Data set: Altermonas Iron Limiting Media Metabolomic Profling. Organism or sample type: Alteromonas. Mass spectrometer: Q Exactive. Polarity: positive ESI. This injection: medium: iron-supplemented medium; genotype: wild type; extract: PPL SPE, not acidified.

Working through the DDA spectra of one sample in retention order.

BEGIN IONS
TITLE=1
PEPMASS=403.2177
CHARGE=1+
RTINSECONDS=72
86.061 782 C4H8NO+
86.097 192 C5H12N+
114.055 62 C5H8NO2+
120.066 42 C4H10NO3+
142.050 48 C6H8NO3+
143.081 262 C6H11N2O2+
159.076 283 C6H11N2O3+
171.076 462 C7H11N2O3+
177.087 83 C6H13N2O4+
189.087 53 C7H13N2O4+
199.144 169 C10H19N2O2+
227.139 202 C11H19N2O3+
238.119 48 C11H16N3O3+
272.124 547 C11H18N3O5+
284.160 40 C13H22N3O4+
290.134 999 C11H20N3O6+
385.208 81 C17H29N4O6+
403.219 457 C17H31N4O7+ (precursor)
END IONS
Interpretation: C17H31N4O7+; most likely C17H30N4O7 as [M+H]+. No structure assigned. (p = 1.00)

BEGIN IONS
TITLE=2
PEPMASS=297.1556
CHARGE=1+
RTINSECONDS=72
84.081 52
95.061 235 C5H7N2+
110.072 999 C5H8N3+
141.102 141
156.077 718 C6H10N3O2+
166.061 82
235.155 191
251.150 57 C12H19N4O2+
269.161 44
279.145 397 C13H19N4O3+
297.156 352 C13H21N4O4+ (precursor)
END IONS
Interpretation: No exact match. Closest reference: C4:0 N-Acyl Histidine, CCCC(=O)NC(Cc1c[nH]cn1)C(=O)O ([M+H]+ 226.1186), shifted by +71.0371 (+C3H5NO). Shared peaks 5, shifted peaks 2. Ion C13H21N4O4+, neutral C13H20N4O4. The link is tentative.

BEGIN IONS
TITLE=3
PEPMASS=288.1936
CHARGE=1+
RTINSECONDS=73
84.081 667 C5H10N+
86.097 438 C5H12N+
112.076 72 C6H10NO+
116.071 58
129.102 999 C6H13N2O+
130.086 156 C6H12NO2+
132.102 115 C6H14NO2+
147.113 117 C6H15N2O2+
157.097 116 C7H13N2O2+
175.108 364 C7H15N2O3+
175.120 99
228.142 49
242.186 45 C12H24N3O2+
252.171 82
270.181 130 C13H24N3O3+
271.173 59
288.195 572 C13H26N3O4+ (precursor)
END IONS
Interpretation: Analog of H-Lys-Leu-OH (CC(C)CC(NC(=O)C(N)CCCCN)C(=O)O); mass difference +27.9949, +CO. 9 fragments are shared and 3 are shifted. Likely C13H25N3O4, observed as [M+H]+. The scaffold is a hypothesis.

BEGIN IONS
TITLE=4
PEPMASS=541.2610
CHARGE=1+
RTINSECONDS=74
86.061 108 C4H8NO+
116.071 238 C5H10NO2+
127.087 94 C6H11N2O+
143.082 68 C6H11N2O2+
155.081 74 C7H11N2O2+
159.076 49 C6H11N2O3+
171.076 224 C7H11N2O3+
173.092 213 C7H13N2O3+
211.108 67 C10H15N2O3+
238.119 59 C11H16N3O3+
256.129 126 C11H18N3O4+
268.129 87 C12H18N3O4+
286.140 450 C12H20N3O5+
369.177 52 C16H25N4O6+
383.192 999 C17H27N4O6+
408.188 65 C18H26N5O6+
426.198 125 C18H28N5O7+
541.262 335 C23H37N6O9+ (precursor)
END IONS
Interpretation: C23H37N6O9+; most likely C23H36N6O9 as [M+H]+. No structure assigned. (p = 0.95)

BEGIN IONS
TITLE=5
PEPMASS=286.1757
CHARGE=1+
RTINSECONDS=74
86.097 411 C5H12N+
110.072 98 C5H8N3+
111.075 42
116.071 961 C5H10NO2+
127.087 527 C6H11N2O+
155.081 300 C7H11N2O2+
171.113 52 C8H15N2O2+
173.092 999 C7H13N2O3+
213.122 53
229.155 105 C11H21N2O3+
286.175 93 C13H24N3O4+ (precursor)
END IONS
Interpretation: Ion formula C13H24N3O4+; adduct and structure open. Possibly formed in the source. (p = 1.00)

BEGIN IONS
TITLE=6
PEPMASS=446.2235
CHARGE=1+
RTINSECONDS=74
86.061 585 C4H8NO+
86.097 86 C5H12N+
143.082 236 C6H11N2O2+
143.118 121 C7H15N2O+
145.061 66 C5H9N2O3+
171.076 403 C7H11N2O3+
258.108 216 C10H16N3O5+
276.119 999 C10H18N3O6+
END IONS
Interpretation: C18H32N5O8+; most likely C18H31N5O8 as [M+H]+. No structure assigned. (p = 0.99).
Ranked candidates for C18H31N5O8 [M+H]+: CC(C)CC(NC(=O)CN)C(=O)N1CC(O)CC1C(=O)NCC(=O)NC(CO)C(=O)O (in silico) (0.07) | CCC(C)C(NC(=O)CN)C(=O)N1CC(O)CC1C(=O)NCC(=O)NC(CO)C(=O)O (in silico) (0.04) | not listed (0.89)

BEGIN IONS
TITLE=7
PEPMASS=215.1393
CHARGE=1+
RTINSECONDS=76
84.081 10 C5H10N+
86.097 118 C5H12N+
100.076 7 C5H10NO+
102.055 24 C4H8NO2+
116.071 14 C5H10NO2+
118.086 13 C5H12NO2+
144.102 22 C7H14NO2+
169.134 118 C9H17N2O+
197.129 10 C10H17N2O2+
215.139 999 C10H19N2O3+ (precursor)
END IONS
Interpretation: Ion formula C10H19N2O3+; adduct and structure open. Likely class: Carboxylic acids and derivatives. (p = 0.99)

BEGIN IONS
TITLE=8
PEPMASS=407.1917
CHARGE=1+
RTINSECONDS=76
84.081 53 C5H10N+
86.061 863 C4H8NO+
86.097 67 C5H12N+
120.081 406 C8H10N+
129.102 51 C6H13N2O+
143.082 203 C6H11N2O2+
143.118 54 C7H15N2O+
147.076 95 C5H11N2O3+
171.076 368 C7H11N2O3+
233.128 187 C13H17N2O2+
260.124 999 C10H18N3O5+
261.123 202 C14H17N2O3+
407.192 324 C19H27N4O6+ (precursor)
END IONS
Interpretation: C19H27N4O6+; most likely C19H26N4O6 as [M+H]+. No structure assigned. (p = 1.00).
Ranked candidates for C19H26N4O6 [M+H]+: CC(NC(=O)CNC(=O)C1CC(O)CN1C(=O)C(N)Cc1ccccc1)C(=O)O (in silico) (0.20) | not listed (0.80)

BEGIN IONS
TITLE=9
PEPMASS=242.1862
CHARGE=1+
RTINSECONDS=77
84.081 125 C5H10N+
85.040 45 C3H5N2O+
86.097 90 C5H12N+
112.076 61 C6H10NO+
113.108 46 C6H13N2+
129.102 49 C6H13N2O+
141.102 215 C7H13N2O+
152.143 42 C10H18N+
178.097 57
196.108 162
197.165 202 C11H21N2O+
225.160 999 C12H21N2O2+
242.186 653 C12H24N3O2+ (precursor)
END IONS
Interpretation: C12H24N3O2+; most likely C12H23N3O2 as [M+H]+. No structure assigned. (p = 0.73).
Ranked candidates for C12H23N3O2 [M+H]+: 3-(4-aminobutyl)-6-(2-methylpropyl)piperazine-2,5-dione, CC(C)CC1NC(=O)C(CCCCN)NC1=O (0.23) | 3-(4-aminobutyl)-6-[(2S)-butan-2-yl]piperazine-2,5-dione, CCC(C)C1NC(=O)C(CCCCN)NC1=O (in silico) (0.10) | not listed (0.67)

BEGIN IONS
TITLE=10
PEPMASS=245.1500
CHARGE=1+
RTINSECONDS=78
84.081 329 C5H10N+
86.097 380 C5H12N+
120.081 124 C8H10N+
125.071 93 C6H9N2O+
129.102 158 C6H13N2O+
130.086 68 C6H12NO2+
181.097 999 C9H13N2O2+
217.134 46
227.139 66 C11H19N2O3+
245.150 186 C11H21N2O4+ (precursor)
END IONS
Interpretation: C11H21N2O4+; most likely C11H20N2O4 as [M+H]+. No structure assigned. (p = 0.92)

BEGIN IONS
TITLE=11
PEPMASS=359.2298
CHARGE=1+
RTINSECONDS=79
84.081 606 C5H10N+
86.061 95 C4H8NO+
86.097 319 C5H12N+
116.071 75 C5H10NO2+
129.102 852 C6H13N2O+
130.086 140 C6H12NO2+
147.113 236 C6H15N2O2+
173.092 136 C7H13N2O3+
185.165 74 C10H21N2O+
189.087 113 C7H13N2O4+
193.097 86 C10H13N2O2+
211.108 999 C10H15N2O3+
215.139 54 C10H19N2O3+
228.134 109 C10H18N3O3+
246.145 58 C10H20N3O4+
260.197 123 C12H26N3O3+
342.202 167 C16H28N3O5+
359.228 334 C16H31N4O5+ (precursor)
END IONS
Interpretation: C16H31N4O5+; most likely C16H30N4O5 as [M+H]+. No structure assigned. (p = 0.95)

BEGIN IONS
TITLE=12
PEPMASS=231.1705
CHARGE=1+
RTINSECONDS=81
84.081 384 C5H10N+
86.097 999 C5H12N+
130.086 86 C6H12NO2+
132.102 545 C6H14NO2+
139.123 42 C8H15N2+
147.113 52 C6H15N2O2+
167.118 75 C9H15N2O+
168.138 230 C10H18NO+
185.165 166 C10H21N2O+
203.093 196
213.124 42
214.144 80 C11H20NO3+
231.170 644 C11H23N2O3+ (precursor)
END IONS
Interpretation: Ion formula C11H23N2O3+; adduct and structure open. (p = 1.00)
